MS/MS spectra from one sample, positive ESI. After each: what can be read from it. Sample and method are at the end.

Spectrum(title="F1", precursorMz=221.1541, chargeState="1+", mz=[221.154,163.112,161.133,119.086,161.096,105.070,121.101,137.096,193.159,133.101,203.144,175.148,147.117,147.081], intensity=[100,51,25,25,21,19,19,19,18,17,17,17,17,15], assignment=["C14H21O2+ (precursor)","C11H15O+ (loss of C3H6O)","C12H17+ (loss of C2H4O2)","C9H11+ (loss of C5H10O2)","C11H13O+ (loss of C3H8O)","C8H9+ (loss of C6H12O2)","C9H13+ (loss of C5H8O2)","C9H13O+ (loss of C5H8O)","C13H21O+ (loss of CO)","C10H13+ (loss of C4H8O2)","C14H19O+ (loss of H2O)","C13H19+ (loss of CH2O2)","C11H15+ (loss of C3H6O2)","C10H11O+ (loss of C4H10O)"])
Call: Ion formula C14H21O2+; adduct and structure open. (p = 1.00). It comes off at 9.8 min.

Spectrum(title="F2", precursorMz=334.2226, chargeState="1+", mz=[161.081,111.044,157.123,125.096,143.071,115.076,129.055,97.101,303.180,83.049,83.086,147.065,97.065,101.060], intensity=[100,94,77,73,72,60,51,37,24,13,11,11,11,11], assignment=["C7H13O4+ (loss of C9H19NO2)","C6H7O2+","C9H17O2+ (loss of C7H15NO4)","C8H13O+","C7H11O3+ (loss of C9H21NO3)","C6H11O2+","C6H9O3+","C7H13+","C15H27O6+ (loss of CH5N)","C5H7O+","C6H11+","C6H11O4+ (loss of C10H21NO2)","C6H9O+","C5H9O2+"])
Call: Ion formula C16H32NO6+; adduct and structure open. Class: Fatty Acyls. (p = 1.00). It comes off at 9.9 min.

Spectrum(title="F3", precursorMz=249.1852, chargeState="1+", mz=[249.185,213.164,231.175,163.148,203.180,147.117,133.101,189.164,173.133,107.086,171.117,177.164,207.175,161.133], intensity=[100,34,21,14,13,11,11,11,11,10,9,8,8,8], assignment=["C16H25O2+ (precursor)","C16H21+ (loss of 2 H2O)","C16H23O+ (loss of H2O)","C12H19+ (loss of C4H6O2)","C15H23+ (loss of CH2O2)","C11H15+ (loss of C5H10O2)","C10H13+ (loss of C6H12O2)","C14H21+ (loss of C2H4O2)","C13H17+ (loss of C3H8O2)","C8H11+ (loss of C8H14O2)","C13H15+ (loss of C3H10O2)","C13H21+ (loss of C3H4O2)","C14H23O+ (loss of C2H2O)","C12H17+ (loss of C4H8O2)"])
Call: Ion formula C16H25O2+; adduct and structure open. (p = 1.00). It comes off at 9.9 min.

Spectrum(title="F4", precursorMz=269.1751, chargeState="1+", mz=[195.138,109.101,149.133,139.076,151.148,135.081,269.174,193.159,167.143,137.096,191.143,95.086,237.149,107.086], intensity=[100,19,15,12,12,11,11,9,9,9,8,7,6,6], assignment=["C12H19O2+ (loss of C3H6O2)","C8H13+ (loss of C7H12O4)","C11H17+ (loss of C4H8O4)","C8H11O2+ (loss of C7H14O2)","C11H19+ (loss of C4H6O4)","C9H11O+ (loss of C6H14O3)","C15H25O4+ (precursor)","C13H21O+ (loss of C2H4O3)","C11H19O+ (loss of C4H6O3)","C9H13O+ (loss of C6H12O3)","C13H19O+ (loss of C2H6O3)","C7H11+ (loss of C8H14O4)","C14H21O3+ (loss of CH4O)","C8H11+ (loss of C7H14O4)"])
Call: C15H25O4+; most likely C15H24O4 as [M+H]+. No structure assigned. (p = 0.91). It comes off at 9.8 min.

Spectrum(title="F5", precursorMz=376.3427, chargeState="1+", mz=[376.343,120.102,102.092,146.081,88.076,135.117,86.060,95.086,132.102,169.123,359.186,190.108,299.164,109.101], intensity=[100,15,9,8,8,4,4,4,4,4,4,3,3,3], assignment=["C21H46NO4+ (precursor)","C5H14NO2+","C5H12NO+","C6H12NO3+","C4H10NO+","C10H15+","C4H8NO+","C7H11+","C6H14NO2+","C10H17O2+","","","","C8H13+"])
Call: Ion formula C21H46NO4+; adduct and structure open. (p = 0.97). It comes off at 9.8 min.

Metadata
Source given for the study: environmental samples
Instrument: Q Exactive
This injection: extract: solid-phase extraction (PPL); material: reef seawater dissolved organic matter (PPL extract); setting: coral reef, Moorea
Title: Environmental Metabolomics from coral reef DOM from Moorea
